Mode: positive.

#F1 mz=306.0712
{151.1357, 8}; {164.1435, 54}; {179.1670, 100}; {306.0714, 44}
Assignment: Unassigned. It comes off at 5.0 min.

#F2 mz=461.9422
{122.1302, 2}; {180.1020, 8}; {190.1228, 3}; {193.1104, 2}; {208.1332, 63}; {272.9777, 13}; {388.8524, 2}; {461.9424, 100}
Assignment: Unknown. It comes off at 5.0 min.

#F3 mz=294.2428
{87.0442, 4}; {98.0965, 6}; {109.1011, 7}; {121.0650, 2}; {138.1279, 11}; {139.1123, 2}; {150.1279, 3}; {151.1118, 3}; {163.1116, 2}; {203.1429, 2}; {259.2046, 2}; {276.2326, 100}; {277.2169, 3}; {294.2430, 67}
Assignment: Composition C18H32NO2+; not identified further. It comes off at 5.0 min.
Peak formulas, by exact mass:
  87.0442: C4H7O2+
  98.0965: C6H12N+
  109.1011: C8H13+
  138.1279: C9H16N+
  276.2326: C18H30NO+
  294.2430: precursor

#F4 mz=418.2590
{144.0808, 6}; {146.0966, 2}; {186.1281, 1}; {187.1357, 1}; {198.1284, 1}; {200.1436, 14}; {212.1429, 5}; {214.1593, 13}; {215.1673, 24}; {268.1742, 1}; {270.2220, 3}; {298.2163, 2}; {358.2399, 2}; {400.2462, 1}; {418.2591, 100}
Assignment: C24H36NO5+; most likely C24H35NO5 as [M+H]+. No structure assigned. It comes off at 5.1 min.
Peak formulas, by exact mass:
  144.0808: C10H10N+
  146.0966: C10H12N+
  186.1281: C13H16N+
  198.1284: C14H16N+
  200.1436: C14H18N+
  212.1429: C15H18N+
  214.1593: C15H20N+
  215.1673: C15H21N+•
  270.2220: C19H28N+
  298.2163: C20H28NO+
  418.2591: precursor

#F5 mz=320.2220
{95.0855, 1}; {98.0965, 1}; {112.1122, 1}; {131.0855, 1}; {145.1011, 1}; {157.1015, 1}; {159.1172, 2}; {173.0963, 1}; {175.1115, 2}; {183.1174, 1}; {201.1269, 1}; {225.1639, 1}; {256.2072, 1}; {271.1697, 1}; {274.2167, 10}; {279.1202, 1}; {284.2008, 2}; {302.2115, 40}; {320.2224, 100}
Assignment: C19H30NO3+; most likely C19H29NO3 as [M+H]+. No structure assigned. It comes off at 5.1 min.
Peak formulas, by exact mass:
  175.1115: C12H15O+
  274.2167: C18H28NO+
  284.2008: C19H26NO+
  302.2115: C19H28NO2+
  320.2224: precursor

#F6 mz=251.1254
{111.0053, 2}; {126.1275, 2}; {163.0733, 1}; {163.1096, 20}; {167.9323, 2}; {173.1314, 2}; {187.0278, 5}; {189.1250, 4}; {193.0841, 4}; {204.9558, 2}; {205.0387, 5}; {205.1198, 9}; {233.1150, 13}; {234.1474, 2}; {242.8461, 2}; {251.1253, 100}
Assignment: C12H20NaO4+; most likely C12H20O4 as [M+Na]+. No structure assigned. It comes off at 5.3 min.
Peak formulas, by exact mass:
  111.0053: C3H4NaO3+
  163.0733: C8H12NaO2+
  163.1096: C9H16NaO+
  189.1250: C11H18NaO+
  193.0841: C9H14NaO3+
  205.1198: C11H18NaO2+
  233.1150: C12H18NaO3+
  251.1253: precursor

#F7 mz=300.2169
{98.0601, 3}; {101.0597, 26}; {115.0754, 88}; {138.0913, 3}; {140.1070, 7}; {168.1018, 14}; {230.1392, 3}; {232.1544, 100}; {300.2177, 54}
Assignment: Composition C16H30NO4+; not identified further. It comes off at 5.3 min.
Peak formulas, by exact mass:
  101.0597: C5H9O2+
  115.0754: C6H11O2+
  140.1070: C8H14NO+
  168.1018: C9H14NO2+
  232.1544: C11H22NO4+
  300.2177: precursor

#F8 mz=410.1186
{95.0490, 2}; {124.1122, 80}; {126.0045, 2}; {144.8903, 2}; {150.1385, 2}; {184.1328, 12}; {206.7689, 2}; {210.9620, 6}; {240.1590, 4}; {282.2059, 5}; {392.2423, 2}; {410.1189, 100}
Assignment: Unassigned. It comes off at 5.3 min.

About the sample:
Source given for the study: environmental samples
Mass spectrometer: Q Exactive
Run details: method: C18 reverse phase, Q Exactive, positive ESI; setting: oxycline; material: dissolved organic matter from seawater (PPL extract); extract: solid phase extraction (PPL), methanol
Dataset: Lab ETNP 2017 and 2018
